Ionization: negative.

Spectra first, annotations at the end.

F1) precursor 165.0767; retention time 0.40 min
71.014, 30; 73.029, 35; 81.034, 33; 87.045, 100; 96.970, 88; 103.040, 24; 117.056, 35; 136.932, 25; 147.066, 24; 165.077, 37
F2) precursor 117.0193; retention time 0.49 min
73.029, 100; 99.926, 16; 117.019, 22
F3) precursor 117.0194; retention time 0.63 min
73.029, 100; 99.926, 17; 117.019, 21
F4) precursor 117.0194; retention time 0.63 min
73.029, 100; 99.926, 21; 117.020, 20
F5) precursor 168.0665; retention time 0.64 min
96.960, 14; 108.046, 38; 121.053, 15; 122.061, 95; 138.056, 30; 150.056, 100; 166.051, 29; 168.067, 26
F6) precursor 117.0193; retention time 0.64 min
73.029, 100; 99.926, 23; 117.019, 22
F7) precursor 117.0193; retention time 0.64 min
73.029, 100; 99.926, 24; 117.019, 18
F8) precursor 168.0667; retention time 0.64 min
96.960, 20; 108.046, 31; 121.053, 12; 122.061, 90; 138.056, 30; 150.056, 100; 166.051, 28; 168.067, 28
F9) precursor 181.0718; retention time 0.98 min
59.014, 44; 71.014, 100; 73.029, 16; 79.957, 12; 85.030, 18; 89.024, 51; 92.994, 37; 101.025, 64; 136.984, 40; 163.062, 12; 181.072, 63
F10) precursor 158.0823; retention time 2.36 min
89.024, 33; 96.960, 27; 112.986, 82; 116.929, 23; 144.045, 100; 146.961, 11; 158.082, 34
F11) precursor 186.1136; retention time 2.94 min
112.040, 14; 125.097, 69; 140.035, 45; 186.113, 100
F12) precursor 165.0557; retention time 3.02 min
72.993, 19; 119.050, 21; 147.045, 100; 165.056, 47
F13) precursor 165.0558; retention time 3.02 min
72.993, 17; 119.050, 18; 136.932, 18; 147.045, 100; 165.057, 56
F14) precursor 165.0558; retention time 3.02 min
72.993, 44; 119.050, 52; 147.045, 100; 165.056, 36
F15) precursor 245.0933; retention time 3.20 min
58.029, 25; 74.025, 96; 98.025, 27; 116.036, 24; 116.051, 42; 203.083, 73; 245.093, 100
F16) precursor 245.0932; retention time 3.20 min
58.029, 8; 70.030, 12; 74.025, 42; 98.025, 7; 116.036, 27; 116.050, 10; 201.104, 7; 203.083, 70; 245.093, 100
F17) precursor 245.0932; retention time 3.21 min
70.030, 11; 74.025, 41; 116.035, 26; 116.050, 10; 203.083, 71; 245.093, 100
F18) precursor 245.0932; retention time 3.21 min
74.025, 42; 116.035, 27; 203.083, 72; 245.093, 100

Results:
F1 (165.0767): Ion C6H13O5-, likely [M-H]- of C6H14O5; structure open.
Fragment ions: 71.014 C3H3O2- (C3H10O3 lost); 73.029 C3H5O2- (C3H8O3 lost); 81.034 C5H5O- (CH8O4 lost); 87.045 C4H7O2- (C2H6O3 lost); 103.040 C4H7O3- (C2H6O2 lost); 117.056 C5H9O3- (CH4O2 lost); 147.066 C6H11O4- (H2O lost); 165.077 precursor
Chance of each structure for C6H14O5 [M-H]-: 7% 2,3-bis(hydroxymethyl)butane-1,2,4-triol, OCC(CO)C(O)(CO)CO; 3% 2-(hydroxymethyl)pentane-1,2,4,5-tetrol, OCC(O)CC(O)(CO)CO; 90% something else
F2 (117.0193): The ion is C4H5O4-.
Fragment ions: 73.029 C3H5O2- (CO2 lost); 117.019 precursor
F3 (117.0194): The ion is C4H5O4-. Confidence 1.00.
Fragment ions: 73.029 C3H5O2- (CO2 lost); 117.019 precursor
F4 (117.0194): The ion is C4H5O4-.
Fragment ions: 73.029 C3H5O2- (CO2 lost); 117.020 precursor
F5 (168.0665): pyridoxine, C8H11NO3, [M-H]-, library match (level 2). SMILES Cc1ncc(CO)c(CO)c1O.
Fragment ions: 108.046 C6H6NO- (C2H4O2 lost); 121.053 C7H7NO-•; 122.061 C7H8NO- (CH2O2 lost); 138.056 C7H8NO2- (CH2O lost); 150.056 C8H8NO2- (H2O lost); 168.067 precursor
F6 (117.0193): The ion is C4H5O4-.
Fragment ions: 73.029 C3H5O2- (CO2 lost); 117.019 precursor
F7 (117.0193): The ion is C4H5O4-. Confidence 1.00.
Fragment ions: 73.029 C3H5O2- (CO2 lost); 117.019 precursor
F8 (168.0667): pyridoxine, C8H11NO3, [M-H]-, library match (level 2). SMILES Cc1ncc(CO)c(CO)c1O.
Fragment ions: 108.046 C6H6NO- (C2H4O2 lost); 121.053 C7H7NO-•; 122.061 C7H8NO- (CH2O2 lost); 138.056 C7H8NO2- (CH2O lost); 150.056 C8H8NO2- (H2O lost); 168.067 precursor
F9 (181.0718): [M-H]- of C6H14O6. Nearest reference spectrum Mannitol, OCC(O)C(O)C(O)C(O)CO; the fit is partial, so an isomer is as likely.
Fragment ions: 59.014 C2H3O2-; 71.014 C3H3O2-; 73.029 C3H5O2-; 85.030 C4H5O2- (C2H8O4 lost); 89.024 C3H5O3- (C3H8O3 lost); 101.025 C4H5O3- (C2H8O3 lost); 163.062 C6H11O5- (H2O lost); 181.072 precursor
F10 (158.0823): Unassigned.
F11 (186.1136): Ion C9H16NO3-, likely [M-H]- of C9H17NO3; structure open. Confidence 0.92.
Fragment ions: 112.040 C5H6NO2- (C4H10O lost); 125.097 C8H13O- (CH3NO2 lost); 186.113 precursor
F12 (165.0557): The ion is C9H9O3-.
Fragment ions: 72.993 C2HO3- (C7H8 lost); 119.050 C8H7O- (CH2O2 lost); 147.045 C9H7O2- (H2O lost); 165.056 precursor
F13 (165.0558): The ion is C9H9O3-. Confidence 1.00.
Fragment ions: 72.993 C2HO3- (C7H8 lost); 119.050 C8H7O- (CH2O2 lost); 147.045 C9H7O2- (H2O lost); 165.057 precursor
F14 (165.0558): The ion is C9H9O3-. Confidence 1.00.
Fragment ions: 72.993 C2HO3- (C7H8 lost); 119.050 C8H7O- (CH2O2 lost); 147.045 C9H7O2- (H2O lost); 165.056 precursor
F15 (245.0933): Level 2: N-Acetyltryptophan | C13H14N2O3 | [M-H]- | CC(O)=NC(Cc1c[nH]c2ccccc12)C(=O)O.
Fragment ions: 58.029 C2H4NO-; 74.025 C2H4NO2- glycinate; 98.025 C4H4NO2-; 116.036 C4H6NO3-; 116.051 C8H6N-; 203.083 C11H11N2O2- (C2H2O lost); 245.093 precursor
F16 (245.0932): Neutral formula C13H14N2O3 ([M-H]-); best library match N-Acetyltryptophan, SMILES CC(O)=NC(Cc1c[nH]c2ccccc12)C(=O)O.
Fragment ions: 58.029 C2H4NO-; 70.030 C3H4NO-; 74.025 C2H4NO2- glycinate; 98.025 C4H4NO2-; 116.036 C4H6NO3-; 116.050 C8H6N-; 201.104 C12H13N2O- (CO2 lost); 203.083 C11H11N2O2- (C2H2O lost); 245.093 precursor
F17 (245.0932): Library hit: N-Acetyltryptophan; C13H14N2O3; [M-H]-; CC(O)=NC(Cc1c[nH]c2ccccc12)C(=O)O.
Fragment ions: 70.030 C3H4NO-; 74.025 C2H4NO2- glycinate; 116.035 C4H6NO3-; 116.050 C8H6N-; 203.083 C11H11N2O2- (C2H2O lost); 245.093 precursor
F18 (245.0932): C13H14N2O3, seen as [M-H]-; assigned to N-Acetyltryptophan, CC(=O)NC(Cc1c[nH]c2ccccc12)C(=O)O. Confidence 1.00.
Fragment ions: 74.025 C2H4NO2- glycinate; 116.035 C4H6NO3-; 203.083 C11H11N2O2- (C2H2O lost); 245.093 precursor
Chance of each structure for C13H14N2O3 [M-H]-: 100% N-Acetyltryptophan, CC(=O)NC(Cc1c[nH]c2ccccc12)C(=O)O; 0% something else
